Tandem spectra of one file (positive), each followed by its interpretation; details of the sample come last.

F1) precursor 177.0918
mz=91.0548 | rel=14 | annotation=C7H7+ loss of C4H6O2 / mz=93.0704 | rel=13 | annotation=C7H9+ loss of C4H4O2 / mz=95.0497 | rel=10 | annotation=C6H7O+ loss of C5H6O / mz=105.0703 | rel=27 | annotation=C8H9+ loss of C3H4O2 /
mz=107.0859 | rel=12 | annotation=C8H11+ loss of C3H2O2 / mz=117.0702 | rel=12 | annotation=C9H9+ loss of C2H4O2 / mz=119.0858 | rel=20 | annotation=C9H11+ loss of C2H2O2 / mz=121.1014 | rel=10 /
mz=131.0857 | rel=23 | annotation=C10H11+ loss of CH2O2 / mz=133.0649 | rel=28 | annotation=C9H9O+ loss of C2H4O / mz=133.1013 | rel=100 | annotation=C10H13+ loss of CO2 / mz=135.0805 | rel=14 | annotation=C9H11O+ loss of C2H2O /
mz=147.0805 | rel=13 | annotation=C10H11O+ loss of CH2O / mz=149.0235 | rel=17 / mz=149.0962 | rel=45 | annotation=C10H13O+ loss of CO / mz=151.1118 | rel=50 /
mz=159.0805 | rel=12 | annotation=C11H11O+ loss of H2O / mz=159.1168 | rel=10 / mz=161.0962 | rel=19 / mz=175.0756 | rel=26 /
mz=175.1119 | rel=36 / mz=177.0911 | rel=98 | annotation=precursor
Result: Composition C11H13O2+; not identified further. Retention time: 444 s.

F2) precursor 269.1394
mz=135.0805 | rel=36 | annotation=C9H11O+ / mz=149.0962 | rel=46 | annotation=C10H13O+ / mz=173.0963 | rel=44 | annotation=C12H13O+ loss of C2H8O4 / mz=177.0911 | rel=98 | annotation=C11H13O2+ loss of C3H8O3 /
mz=181.1013 | rel=31 / mz=183.1169 | rel=35 / mz=191.1067 | rel=100 | annotation=C12H15O2+ loss of C2H6O3 / mz=195.1015 | rel=83 | annotation=C11H15O3+ loss of C3H6O2 /
mz=195.1169 | rel=32 / mz=205.1223 | rel=31 | annotation=C13H17O2+ loss of CH2O2 + H2O / mz=209.0959 | rel=42 / mz=209.1171 | rel=78 | annotation=C12H17O3+ loss of C2H4O2 /
mz=209.1327 | rel=39 / mz=211.1117 | rel=46 / mz=219.1016 | rel=75 | annotation=C13H15O3+ loss of CH6O2 / mz=223.1328 | rel=32 | annotation=C13H19O3+ loss of CH2O2 /
mz=225.1274 | rel=33 / mz=237.1123 | rel=57 | annotation=C13H17O4+ loss of CH4O / mz=241.1223 | rel=37 / mz=251.1276 | rel=69 | annotation=C14H19O4+ loss of H2O /
mz=267.1380 | rel=37 / mz=269.1373 | rel=36 | annotation=precursor
Result: Composition C14H21O5+; not identified further. Retention time: 444 s.

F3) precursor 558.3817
mz=62.0409 | rel=2 / mz=79.0548 | rel=3 | annotation=C6H7+ / mz=83.0495 | rel=2 | annotation=C5H7O+ / mz=93.0704 | rel=2 | annotation=C7H9+ /
mz=94.0656 | rel=10 | annotation=C6H8N+ / mz=95.0496 | rel=2 | annotation=C6H7O+ / mz=96.0813 | rel=45 | annotation=C6H10N+ / mz=107.0858 | rel=2 | annotation=C8H11+ /
mz=119.0859 | rel=3 | annotation=C9H11+ / mz=121.1014 | rel=2 / mz=146.0966 | rel=2 | annotation=C10H12N+ / mz=147.0805 | rel=2 | annotation=C10H11O+ /
mz=148.1121 | rel=35 | annotation=C10H14N+ / mz=149.0963 | rel=2 | annotation=C10H13O+ / mz=149.1155 | rel=2 / mz=150.1277 | rel=4 | annotation=C10H16N+ /
mz=165.0911 | rel=2 | annotation=C10H13O2+ / mz=166.1226 | rel=3 | annotation=C10H16NO+ / mz=167.0704 | rel=2 | annotation=C9H11O3+ / mz=210.9898 | rel=2 /
mz=540.3698 | rel=2 | annotation=C33H50NO5+ loss of H2O / mz=558.3795 | rel=100 | annotation=precursor
Result: Tentative composition C33H52NO6+. Retention time: 444 s.

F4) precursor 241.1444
mz=105.0339 | rel=83 | annotation=C7H5O+ / mz=106.0373 | rel=18 / mz=109.1016 | rel=14 | annotation=C8H13+ / mz=111.0444 | rel=36 | annotation=C6H7O2+ /
mz=121.1015 | rel=16 / mz=123.0807 | rel=32 | annotation=C8H11O+ / mz=135.1169 | rel=17 | annotation=C10H15+ / mz=145.1013 | rel=15 | annotation=C11H13+ loss of C2H8O4 /
mz=149.0963 | rel=19 | annotation=C10H13O+ loss of C3H8O3 / mz=153.1275 | rel=34 | annotation=C10H17O+ loss of C3H4O3 / mz=163.0754 | rel=100 | annotation=C10H11O2+ loss of C3H10O2 / mz=163.1118 | rel=48 | annotation=C11H15O+ loss of C2H6O3 /
mz=164.0788 | rel=39 / mz=173.0963 | rel=14 | annotation=C12H13O+ loss of CH8O3 / mz=181.0862 | rel=13 | annotation=C10H13O3+ loss of C3H8O / mz=181.1224 | rel=55 | annotation=C11H17O2+ loss of C2H4O2 /
mz=183.1019 | rel=29 | annotation=C10H15O3+ loss of C3H6O / mz=191.1068 | rel=45 | annotation=C12H15O2+ loss of CH6O2 / mz=209.1174 | rel=23 | annotation=C12H17O3+ loss of CH4O / mz=213.1276 | rel=15 /
mz=227.1279 | rel=38 | annotation=C12H19O4+ loss of CH2 / mz=239.1435 | rel=14
Result: C13H21O4+; most likely C13H20O4 as [M+H]+. No structure assigned. Retention time: 445 s.

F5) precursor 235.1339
mz=119.0858 | rel=9 | annotation=C9H11+ / mz=121.1014 | rel=8 / mz=131.0858 | rel=8 | annotation=C10H11+ / mz=133.1013 | rel=10 | annotation=C10H13+ /
mz=147.0805 | rel=8 | annotation=C10H11O+ loss of C4H8O2 / mz=147.1169 | rel=10 | annotation=C11H15+ loss of C3H4O3 / mz=157.1012 | rel=10 | annotation=C12H13+ loss of C2H6O3 / mz=161.0961 | rel=11 | annotation=C11H13O+ loss of C3H6O2 /
mz=171.1169 | rel=9 | annotation=C13H15+ loss of CH2O2 + H2O / mz=173.0963 | rel=9 | annotation=C12H13O+ loss of C2H6O2 / mz=175.0755 | rel=17 | annotation=C11H11O2+ loss of C3H8O / mz=175.1118 | rel=24 | annotation=C12H15O+ loss of C2H4O2 /
mz=177.0912 | rel=11 | annotation=C11H13O2+ loss of C3H6O / mz=189.1274 | rel=18 | annotation=C13H17O+ loss of CH2O2 / mz=199.1119 | rel=10 | annotation=C14H15O+ loss of 2 H2O / mz=203.0704 | rel=9 /
mz=207.1381 | rel=14 | annotation=C13H19O2+ loss of CO / mz=217.1224 | rel=35 | annotation=C14H17O2+ loss of H2O / mz=218.1905 | rel=20 / mz=233.1171 | rel=9 /
mz=233.1537 | rel=8 / mz=235.1330 | rel=100 | annotation=precursor
Result: Composition C14H19O3+; not identified further. Retention time: 445 s.

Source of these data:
Listed for the study as a whole: Synechococcus, environmental samples
Mass spectrometer: Q Exactive HF-X
Preparation in this study: Solid-phase extracted (PPL) marine DOM samples; LC-MS/MS on Q Exactive HF-X, positive ionisation, MS2 acquisition.
Sample metadata: method: positive mode, MS2, Q Exactive HF-X
Study: DOM Interlab-LCMS 2021 - lab 18
Repository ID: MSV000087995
